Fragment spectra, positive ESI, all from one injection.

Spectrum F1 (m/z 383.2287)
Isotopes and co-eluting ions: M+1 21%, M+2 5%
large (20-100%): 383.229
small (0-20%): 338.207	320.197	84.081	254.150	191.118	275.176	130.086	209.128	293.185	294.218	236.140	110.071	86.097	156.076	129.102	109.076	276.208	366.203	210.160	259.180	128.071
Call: Ion C18H31N4O5+, likely [M+H]+ of C18H30N4O5; structure open. Class: Carboxylic acids and derivatives. (p = 0.90). Eluted at 10.7 min. Energy setting: 30.
Assigned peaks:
m/z 84.081 C5H10N+
m/z 86.097 C5H12N+
m/z 109.076 C6H9N2+
m/z 110.071 C5H8N3+
m/z 129.102 C6H13N2O+
m/z 130.086 C6H12NO2+
m/z 156.076 C6H10N3O2+
m/z 191.118 C11H15N2O+
m/z 209.128 C11H17N2O2+
m/z 210.160 C11H20N3O+
m/z 236.140 C12H18N3O2+
m/z 254.150 C12H20N3O3+
m/z 275.176 C16H23N2O2+
m/z 276.208 C16H26N3O+
m/z 293.185 C16H25N2O3+
m/z 294.218 C16H28N3O2+
m/z 320.197 C17H26N3O3+
m/z 338.207 C17H28N3O4+
m/z 366.203 C18H28N3O5+
m/z 383.229 precursor

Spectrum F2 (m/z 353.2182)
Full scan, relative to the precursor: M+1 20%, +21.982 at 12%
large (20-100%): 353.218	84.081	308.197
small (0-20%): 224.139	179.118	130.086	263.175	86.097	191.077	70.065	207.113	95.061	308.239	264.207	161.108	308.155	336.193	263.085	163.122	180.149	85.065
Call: Ion formula C17H29N4O4+; adduct and structure open. Class: Carboxylic acids and derivatives. (p = 0.93). Eluted at 10.7 min. Energy setting: 30.
Assigned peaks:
m/z 84.081 C5H10N+
m/z 86.097 C5H12N+
m/z 130.086 C6H12NO2+
m/z 179.118 C10H15N2O+
m/z 191.077 C5H11N4O4+
m/z 224.139 C11H18N3O2+
m/z 263.175 C15H23N2O2+
m/z 308.197 C16H26N3O3+
m/z 353.218 precursor

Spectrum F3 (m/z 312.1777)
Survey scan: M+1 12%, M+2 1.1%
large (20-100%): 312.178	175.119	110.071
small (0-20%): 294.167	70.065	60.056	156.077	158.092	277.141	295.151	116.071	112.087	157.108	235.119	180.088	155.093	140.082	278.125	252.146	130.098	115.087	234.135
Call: Ion C12H22N7O3+, likely [M+H]+ of C12H21N7O3; structure open. Class: Carboxylic acids and derivatives. (p = 0.98). Eluted at 10.7 min. Energy setting: 30.
Assigned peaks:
m/z 70.065 C4H8N+
m/z 110.071 C5H8N3+
m/z 112.087 C5H10N3+
m/z 115.087 C5H11N2O+
m/z 116.071 C5H10NO2+
m/z 130.098 C5H12N3O+
m/z 140.082 C6H10N3O+
m/z 155.093 C6H11N4O+
m/z 156.077 C6H10N3O2+
m/z 157.108 C6H13N4O+
m/z 158.092 C6H12N3O2+
m/z 175.119 C6H15N4O2+
m/z 180.088 C7H10N5O+
m/z 234.135 C11H16N5O+
m/z 235.119 C11H15N4O2+
m/z 252.146 C11H18N5O2+
m/z 277.141 C12H17N6O2+
m/z 294.167 C12H20N7O2+
m/z 295.151 C12H19N6O3+
m/z 312.178 precursor

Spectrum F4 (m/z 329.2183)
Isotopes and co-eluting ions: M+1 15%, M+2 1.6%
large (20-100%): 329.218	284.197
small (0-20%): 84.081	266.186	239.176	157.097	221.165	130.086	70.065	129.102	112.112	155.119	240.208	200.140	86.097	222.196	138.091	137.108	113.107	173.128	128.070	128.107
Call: Ion formula C15H29N4O4+; adduct and structure open. Class: Carboxylic acids and derivatives. (p = 0.97). Eluted at 10.7 min. Energy setting: 30.
Candidates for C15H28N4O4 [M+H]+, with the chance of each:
NC(CCCCN=CCC=NCCCCC(N)C(=O)O)C(=O)O (in silico) (14%)
NC(CCCCN1C=CN(CCCCC(N)C(=O)O)C1)C(=O)O (9%)
CC(C=NCCCCC(N)C(=O)O)=NCCCCC(N)C(=O)O (in silico) (5%)
not listed (72%)
Assigned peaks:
m/z 70.065 C4H8N+
m/z 84.081 C5H10N+
m/z 112.112 C7H14N+
m/z 129.102 C6H13N2O+
m/z 130.086 C6H12NO2+
m/z 155.119 C8H15N2O+
m/z 157.097 C7H13N2O2+
m/z 200.140 C9H18N3O2+
m/z 221.165 C13H21N2O+
m/z 239.176 C13H23N2O2+
m/z 240.208 C13H26N3O+
m/z 266.186 C14H24N3O2+
m/z 284.197 C14H26N3O3+
m/z 329.218 precursor

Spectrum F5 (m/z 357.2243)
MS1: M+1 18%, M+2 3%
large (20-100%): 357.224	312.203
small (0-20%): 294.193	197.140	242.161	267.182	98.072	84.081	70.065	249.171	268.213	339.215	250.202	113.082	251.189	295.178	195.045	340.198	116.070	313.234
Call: Ion C15H29N6O4+, likely [M+H]+ of C15H28N6O4; structure open. Class: Carboxylic acids and derivatives. (p = 0.86). Eluted at 10.8 min. Energy setting: 30.
Candidates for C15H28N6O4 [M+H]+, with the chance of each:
CC1NC(=NCCCC(N)C(=O)O)NC1=NCCCCC(N)C(=O)O (45%)
not listed (55%)
Assigned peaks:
m/z 70.065 C4H8N+
m/z 84.081 C5H10N+
m/z 98.072 C4H8N3+
m/z 113.082 C4H9N4+
m/z 197.140 C9H17N4O+
m/z 242.161 C10H20N5O2+
m/z 249.171 C13H21N4O+
m/z 267.182 C13H23N4O2+
m/z 268.213 C13H26N5O+
m/z 294.193 C14H24N5O2+
m/z 312.203 C14H26N5O3+
m/z 339.215 C15H27N6O3+
m/z 357.224 precursor

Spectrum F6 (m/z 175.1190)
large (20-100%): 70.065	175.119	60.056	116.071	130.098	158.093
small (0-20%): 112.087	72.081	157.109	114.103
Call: Level 2: Arginine | C6H14N4O2 | [M+H]+ | N=C(N)NCCCC(N)C(=O)O. (Organic acids and derivatives / Carboxylic acids and derivatives). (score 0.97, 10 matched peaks) Possibly an in-source product of F3. Eluted at 10.8 min. Energy setting: 30.
Assigned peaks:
m/z 70.065 C4H8N+
m/z 72.081 C4H10N+
m/z 112.087 C5H10N3+
m/z 114.103 C5H12N3+
m/z 116.071 C5H10NO2+ (*CCCC(N)C(=O)O)
m/z 130.098 C5H12N3O+
m/z 157.109 C6H13N4O+
m/z 158.093 C6H12N3O2+
m/z 175.119 precursor

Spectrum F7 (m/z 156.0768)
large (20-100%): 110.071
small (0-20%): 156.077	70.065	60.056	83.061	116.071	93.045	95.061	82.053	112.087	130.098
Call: Putatively histidine (C6H9N3O2, [M+H]+): NC(Cc1cnc[nH]1)C(=O)O. Class: Organic acids and derivatives / Carboxylic acids and derivatives. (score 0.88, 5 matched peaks). Eluted at 10.8 min. Energy setting: 30.
Assigned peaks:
m/z 70.065 C4H8N+
m/z 83.061 C4H7N2+ (*Cc1cnc[nH]1)
m/z 95.061 C5H7N2+
m/z 110.071 C5H8N3+ histidine immonium
m/z 112.087 C5H10N3+
m/z 156.077 precursor

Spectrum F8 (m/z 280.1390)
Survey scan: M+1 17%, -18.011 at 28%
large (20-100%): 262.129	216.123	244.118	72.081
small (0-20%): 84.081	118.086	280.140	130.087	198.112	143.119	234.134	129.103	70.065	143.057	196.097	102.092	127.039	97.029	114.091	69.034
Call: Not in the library, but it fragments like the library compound (CC(C)(C)C(N)C(=O)OCC(=O)C(O)C(O)C(O)CO) offset by -14.0157 = -CH2. So [M+H]+ of C11H21NO7. The scaffold is a hypothesis. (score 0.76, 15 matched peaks). Eluted at 10.8 min. Energy setting: 30.
Assigned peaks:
m/z 70.065 C4H8N+
m/z 72.081 C4H10N+
m/z 84.081 C5H10N+
m/z 97.029 C5H5O2+
m/z 102.092 C5H12NO+
m/z 114.091 C6H12NO+
m/z 118.086 C5H12NO2+
m/z 130.087 C6H12NO2+
m/z 196.097 C10H14NO3+
m/z 198.112 C10H16NO3+
m/z 216.123 C10H18NO4+
m/z 234.134 C10H20NO5+
m/z 244.118 C11H18NO5+
m/z 262.129 C11H20NO6+
m/z 280.140 precursor

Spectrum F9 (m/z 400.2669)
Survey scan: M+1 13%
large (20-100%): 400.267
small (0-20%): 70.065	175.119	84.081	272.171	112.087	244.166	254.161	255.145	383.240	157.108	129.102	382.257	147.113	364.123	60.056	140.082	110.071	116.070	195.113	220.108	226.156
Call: Ion C17H34N7O4+, likely [M+H]+ of C17H33N7O4; structure open. Class: Polypeptides. (p = 1.00). Eluted at 10.8 min. Energy setting: 30.
Candidates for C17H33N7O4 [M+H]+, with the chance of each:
arginylprolyllysine, NCCCCC(NC(=O)C1CCCN1C(=O)C(N)CCCN=C(N)N)C(=O)O (46%)
not listed (54%)
Assigned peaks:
m/z 70.065 C4H8N+
m/z 84.081 C5H10N+
m/z 110.071 C5H8N3+
m/z 112.087 C5H10N3+
m/z 116.070 C5H10NO2+
m/z 129.102 C6H13N2O+
m/z 140.082 C6H10N3O+
m/z 147.113 C6H15N2O2+
m/z 157.108 C6H13N4O+
m/z 175.119 C6H15N4O2+
m/z 195.113 C10H15N2O2+
m/z 220.108 C11H14N3O2+
m/z 226.156 C11H20N3O2+
m/z 244.166 C11H22N3O3+
m/z 254.161 C11H20N5O2+
m/z 255.145 C11H19N4O3+
m/z 272.171 C11H22N5O3+
m/z 382.257 C17H32N7O3+
m/z 383.240 C17H31N6O4+
m/z 400.267 precursor

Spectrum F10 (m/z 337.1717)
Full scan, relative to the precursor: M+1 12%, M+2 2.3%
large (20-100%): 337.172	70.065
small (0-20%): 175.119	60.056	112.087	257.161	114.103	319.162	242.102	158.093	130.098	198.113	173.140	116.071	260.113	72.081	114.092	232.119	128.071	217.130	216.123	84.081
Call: Ion C12H25N4O7+, likely [M+H]+ of C12H24N4O7; structure open. (p = 1.00). Eluted at 10.8 min. Energy setting: 30.
Candidates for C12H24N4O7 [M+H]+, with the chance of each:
N2-Fructopyranosylarginine, N=C(N)NCCCC(NCC1(O)OCC(O)C(O)C1O)C(=O)O (22%)
NC(N)=NCCCC(NCC(=O)C(O)C(O)C(O)CO)C(=O)O (9%)
NC(N)=NCCCC(NC1C(O)OC(CO)C(O)C1O)C(=O)O (5%)
not listed (64%)
Assigned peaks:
m/z 70.065 C4H8N+
m/z 72.081 C4H10N+
m/z 84.081 C5H10N+
m/z 112.087 C5H10N3+
m/z 114.092 C6H12NO+
m/z 114.103 C5H12N3+
m/z 116.071 C5H10NO2+
m/z 128.071 C6H10NO2+
m/z 130.098 C5H12N3O+
m/z 158.093 C6H12N3O2+
m/z 173.140 C7H17N4O+
m/z 175.119 C6H15N4O2+
m/z 198.113 C10H16NO3+
m/z 216.123 C10H18NO4+
m/z 217.130 C8H17N4O3+
m/z 242.102 C11H16NO5+
m/z 257.161 C11H21N4O3+
m/z 260.113 C11H18NO6+
m/z 319.162 C12H23N4O6+
m/z 337.172 precursor

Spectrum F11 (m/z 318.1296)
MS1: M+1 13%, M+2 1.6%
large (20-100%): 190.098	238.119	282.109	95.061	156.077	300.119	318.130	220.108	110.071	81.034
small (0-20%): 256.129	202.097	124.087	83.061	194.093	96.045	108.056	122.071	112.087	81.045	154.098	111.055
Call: Ion C12H20N3O7+, likely [M+H]+ of C12H19N3O7; structure open. Class: Carboxylic acids and derivatives. (p = 0.99). Eluted at 10.8 min. Energy setting: 30.
Candidates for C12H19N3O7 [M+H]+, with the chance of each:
<small>D</small>-Fructose-<small>L</small>-histidine, O=C(O)C(Cc1cnc[nH]1)NCC(=O)C(O)C(O)C(O)CO (20%)
N-(1-Deoxy-1-fructosyl)histidine, O=C(O)C(Cc1c[nH]cn1)NCC1(O)OC(CO)C(O)C1O (12%)
O=C(O)C(Cc1cnc[nH]1)NCC1(O)OCC(O)C(O)C1O (5%)
not listed (63%)
Assigned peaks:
m/z 81.034 C5H5O+
m/z 81.045 C4H5N2+
m/z 83.061 C4H7N2+
m/z 95.061 C5H7N2+
m/z 96.045 C5H6NO+
m/z 108.056 C5H6N3+
m/z 110.071 C5H8N3+
m/z 111.055 C5H7N2O+
m/z 112.087 C5H10N3+
m/z 122.071 C6H8N3+
m/z 124.087 C6H10N3+
m/z 154.098 C7H12N3O+
m/z 156.077 C6H10N3O2+
m/z 190.098 C10H12N3O+
m/z 194.093 C9H12N3O2+
m/z 202.097 C11H12N3O+
m/z 220.108 C11H14N3O2+
m/z 238.119 C11H16N3O3+
m/z 256.129 C11H18N3O4+
m/z 282.109 C12H16N3O5+
m/z 300.119 C12H18N3O6+
m/z 318.130 precursor

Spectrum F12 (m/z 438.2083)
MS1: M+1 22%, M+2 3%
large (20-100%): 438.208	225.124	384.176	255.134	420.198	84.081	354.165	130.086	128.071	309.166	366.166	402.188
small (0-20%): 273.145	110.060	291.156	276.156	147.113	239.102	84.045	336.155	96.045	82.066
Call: Ion C17H32N3O10+, likely [M+H]+ of C17H31N3O10; structure open. Class: Carboxylic acids and derivatives. (p = 0.99). Eluted at 10.8 min. Energy setting: 30.
Assigned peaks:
m/z 82.066 C5H8N+
m/z 84.045 C4H6NO+
m/z 84.081 C5H10N+
m/z 96.045 C5H6NO+
m/z 110.060 C6H8NO+
m/z 128.071 C6H10NO2+
m/z 130.086 C6H12NO2+
m/z 147.113 C6H15N2O2+
m/z 225.124 C11H17N2O3+
m/z 239.102 C11H15N2O4+
m/z 255.134 C12H19N2O4+
m/z 273.145 C12H21N2O5+
m/z 276.156 C11H22N3O5+
m/z 309.166 C12H25N2O7+
m/z 354.165 C16H24N3O6+
m/z 366.166 C17H24N3O6+
m/z 384.176 C17H26N3O7+
m/z 402.188 C17H28N3O8+
m/z 420.198 C17H30N3O9+
m/z 438.208 precursor

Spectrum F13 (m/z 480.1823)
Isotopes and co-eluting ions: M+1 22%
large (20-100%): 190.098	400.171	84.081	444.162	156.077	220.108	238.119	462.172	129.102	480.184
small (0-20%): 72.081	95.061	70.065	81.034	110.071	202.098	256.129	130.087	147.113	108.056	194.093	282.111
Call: Ion C18H30N3O12+, likely [M+H]+ of C18H29N3O12; structure open. (p = 0.99). Eluted at 10.9 min. Energy setting: 30.
Assigned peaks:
m/z 70.065 C4H8N+
m/z 72.081 C4H10N+
m/z 81.034 C5H5O+
m/z 84.081 C5H10N+
m/z 95.061 C5H7N2+
m/z 108.056 C5H6N3+
m/z 110.071 C5H8N3+
m/z 129.102 C6H13N2O+
m/z 130.087 C6H12NO2+
m/z 147.113 C6H15N2O2+
m/z 156.077 C6H10N3O2+
m/z 190.098 C10H12N3O+
m/z 194.093 C9H12N3O2+
m/z 202.098 C11H12N3O+
m/z 220.108 C11H14N3O2+
m/z 238.119 C11H16N3O3+
m/z 256.129 C11H18N3O4+
m/z 400.171 C17H26N3O8+
m/z 444.162 C18H26N3O10+
m/z 462.172 C18H28N3O11+
m/z 480.184 precursor

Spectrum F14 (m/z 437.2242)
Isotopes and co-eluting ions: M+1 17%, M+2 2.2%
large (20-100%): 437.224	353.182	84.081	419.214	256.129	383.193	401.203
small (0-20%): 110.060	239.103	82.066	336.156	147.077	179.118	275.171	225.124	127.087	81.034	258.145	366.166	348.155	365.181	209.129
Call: Ion C17H33N4O9+, likely [M+H]+ of C17H32N4O9; structure open. Class: Carboxylic acids and derivatives. (p = 0.98). Eluted at 10.9 min. Energy setting: 30.
Assigned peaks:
m/z 81.034 C5H5O+
m/z 82.066 C5H8N+
m/z 84.081 C5H10N+
m/z 110.060 C6H8NO+
m/z 127.087 C6H11N2O+
m/z 147.077 C5H11N2O3+
m/z 179.118 C10H15N2O+
m/z 209.129 C11H17N2O2+
m/z 225.124 C11H17N2O3+
m/z 239.103 C11H15N2O4+
m/z 256.129 C11H18N3O4+
m/z 258.145 C11H20N3O4+
m/z 275.171 C11H23N4O4+
m/z 336.156 C16H22N3O5+
m/z 348.155 C17H22N3O5+
m/z 366.166 C17H24N3O6+
m/z 383.193 C17H27N4O6+
m/z 401.203 C17H29N4O7+
m/z 419.214 C17H31N4O8+
m/z 437.224 precursor

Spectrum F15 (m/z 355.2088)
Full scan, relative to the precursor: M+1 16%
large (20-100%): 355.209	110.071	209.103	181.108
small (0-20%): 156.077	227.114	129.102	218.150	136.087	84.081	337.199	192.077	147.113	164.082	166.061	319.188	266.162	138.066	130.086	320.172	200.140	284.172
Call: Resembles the [M+H]+ spectrum of glycyl-l-histidyl-l-lysine (NCCCCC(NC(=O)C(Cc1c[nH]cn1)NC(=O)CN)C(=O)O, m/z 341.1932); the precursor differs by +CH2. Likely C15H26N6O4, observed as [M+H]+. Reads as one more CH2 (methylated form or homolog). Treat the relationship as a lead only. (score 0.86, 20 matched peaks). Eluted at 10.9 min. Energy setting: 30.
Assigned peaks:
m/z 84.081 C5H10N+
m/z 110.071 C5H8N3+
m/z 129.102 C6H13N2O+
m/z 130.086 C6H12NO2+
m/z 136.087 C7H10N3+
m/z 138.066 C6H8N3O+
m/z 147.113 C6H15N2O2+
m/z 156.077 C6H10N3O2+
m/z 164.082 C8H10N3O+
m/z 166.061 C7H8N3O2+
m/z 181.108 C8H13N4O+
m/z 192.077 C9H10N3O2+
m/z 209.103 C9H13N4O2+
m/z 227.114 C9H15N4O3+
m/z 266.162 C12H20N5O2+
m/z 284.172 C12H22N5O3+
m/z 320.172 C15H22N5O3+
m/z 337.199 C15H25N6O3+
m/z 355.209 precursor

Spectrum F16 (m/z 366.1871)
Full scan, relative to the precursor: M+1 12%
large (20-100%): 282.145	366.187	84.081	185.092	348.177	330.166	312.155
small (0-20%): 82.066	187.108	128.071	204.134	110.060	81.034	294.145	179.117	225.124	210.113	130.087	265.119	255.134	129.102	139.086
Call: Ion C14H28N3O8+, likely [M+H]+ of C14H27N3O8; structure open. Class: Carboxylic acids and derivatives. (p = 0.99). Eluted at 10.9 min. Energy setting: 30.
Candidates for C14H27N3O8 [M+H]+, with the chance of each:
NC(CCCCNCC(=O)C(O)C(O)C(O)CO)C(=O)NCC(=O)O (in silico) (10%)
NCC(=O)NC(CCCCNCC(=O)C(O)C(O)C(O)CO)C(=O)O (in silico) (4%)
not listed (86%)
Assigned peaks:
m/z 81.034 C5H5O+
m/z 82.066 C5H8N+
m/z 84.081 C5H10N+
m/z 110.060 C6H8NO+
m/z 128.071 C6H10NO2+
m/z 179.117 C10H15N2O+
m/z 185.092 C8H13N2O3+
m/z 187.108 C8H15N2O3+
m/z 204.134 C8H18N3O3+
m/z 210.113 C11H16NO3+
m/z 225.124 C11H17N2O3+
m/z 282.145 C13H20N3O4+
m/z 294.145 C14H20N3O4+
m/z 312.155 C14H22N3O5+
m/z 330.166 C14H24N3O6+
m/z 348.177 C14H26N3O7+
m/z 366.187 precursor

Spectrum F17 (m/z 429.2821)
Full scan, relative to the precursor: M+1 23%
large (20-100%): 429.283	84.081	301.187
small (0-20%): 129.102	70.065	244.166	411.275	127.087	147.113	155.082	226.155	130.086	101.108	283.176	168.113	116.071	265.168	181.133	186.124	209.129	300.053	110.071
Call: Ion C19H37N6O5+, likely [M+H]+ of C19H36N6O5; structure open. Class: Polypeptides. (p = 0.99). Eluted at 10.9 min. Energy setting: 30.
Candidates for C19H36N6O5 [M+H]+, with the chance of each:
NCCCCC(N)C(=O)NCC(=O)N1CCCC1C(=O)NC(CCCCN)C(=O)O (in silico) (17%)
not listed (83%)
Assigned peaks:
m/z 70.065 C4H8N+
m/z 84.081 C5H10N+
m/z 101.108 C5H13N2+
m/z 116.071 C5H10NO2+
m/z 127.087 C6H11N2O+
m/z 129.102 C6H13N2O+
m/z 130.086 C6H12NO2+
m/z 147.113 C6H15N2O2+
m/z 155.082 C7H11N2O2+
m/z 168.113 C8H14N3O+
m/z 181.133 C10H17N2O+
m/z 186.124 C8H16N3O2+
m/z 209.129 C11H17N2O2+
m/z 226.155 C11H20N3O2+
m/z 244.166 C11H22N3O3+
m/z 283.176 C13H23N4O3+
m/z 301.187 C13H25N4O4+
m/z 429.283 precursor

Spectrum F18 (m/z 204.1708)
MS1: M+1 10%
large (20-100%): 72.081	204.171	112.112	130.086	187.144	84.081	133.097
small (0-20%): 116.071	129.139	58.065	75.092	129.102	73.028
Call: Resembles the [M+H]+ spectrum of 3-hydroxypropionyl spermidine (NCCCNCCCCNC(=O)CCO, m/z 218.1863); the precursor differs by -CH2. Ion C9H22N3O2+, neutral C9H21N3O2. Most simply one CH2 fewer (demethylated form or lower homolog), position undetermined. The link is tentative. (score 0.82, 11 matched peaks). Eluted at 10.9 min. Energy setting: 30.
Assigned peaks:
m/z 58.065 C3H8N+
m/z 72.081 C4H10N+
m/z 75.092 C3H11N2+
m/z 84.081 C5H10N+
m/z 112.112 C7H14N+
m/z 116.071 C5H10NO2+
m/z 129.139 C7H17N2+
m/z 130.086 C6H12NO2+
m/z 133.097 C5H13N2O2+
m/z 187.144 C9H19N2O2+
m/z 204.171 precursor

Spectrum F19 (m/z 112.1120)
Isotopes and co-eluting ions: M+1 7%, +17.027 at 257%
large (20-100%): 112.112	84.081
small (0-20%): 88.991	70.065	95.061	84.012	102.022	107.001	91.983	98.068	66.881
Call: Ion formula C7H14N+; adduct and structure open. Possibly formed in the source. (p = 1.00). Eluted at 11.0 min. Energy setting: 30.
Assigned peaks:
m/z 70.065 C4H8N+
m/z 84.081 C5H10N+
m/z 112.112 precursor

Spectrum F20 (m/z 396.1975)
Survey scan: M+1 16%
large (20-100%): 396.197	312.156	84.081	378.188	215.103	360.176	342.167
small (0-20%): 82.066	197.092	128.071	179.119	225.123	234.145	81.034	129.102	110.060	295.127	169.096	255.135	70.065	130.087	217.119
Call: Ion C15H30N3O9+, likely [M+H]+ of C15H29N3O9; structure open. Class: Carboxylic acids and derivatives. (p = 0.98). Eluted at 11.0 min. Energy setting: 30.
Assigned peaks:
m/z 70.065 C4H8N+
m/z 81.034 C5H5O+
m/z 82.066 C5H8N+
m/z 84.081 C5H10N+
m/z 110.060 C6H8NO+
m/z 128.071 C6H10NO2+
m/z 129.102 C6H13N2O+
m/z 130.087 C6H12NO2+
m/z 179.119 C10H15N2O+
m/z 197.092 C9H13N2O3+
m/z 215.103 C9H15N2O4+
m/z 217.119 C9H17N2O4+
m/z 234.145 C9H20N3O4+
m/z 255.135 C12H19N2O4+
m/z 312.156 C14H22N3O5+
m/z 342.167 C15H24N3O6+
m/z 360.176 C15H26N3O7+
m/z 378.188 C15H28N3O8+
m/z 396.197 precursor

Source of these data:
Mass spectrometer: Thermo Q Exactive HF hybrid Orbitrap
Study design: Mice of the genetically resistant CBA/J strain were switched for two days to a free L-amino acid diet, a casein diet or vivarium chow, without infection. Small intestinal content metabolomics asks how dietary amino acids change the gut metabolome that supports Salmonella Typhimurium colonization.
This injection: run type: pooled QC; chromatography: HILIC; XBridge BEH Amide (100 x 2.1mm,2.5um); material: Feces
Data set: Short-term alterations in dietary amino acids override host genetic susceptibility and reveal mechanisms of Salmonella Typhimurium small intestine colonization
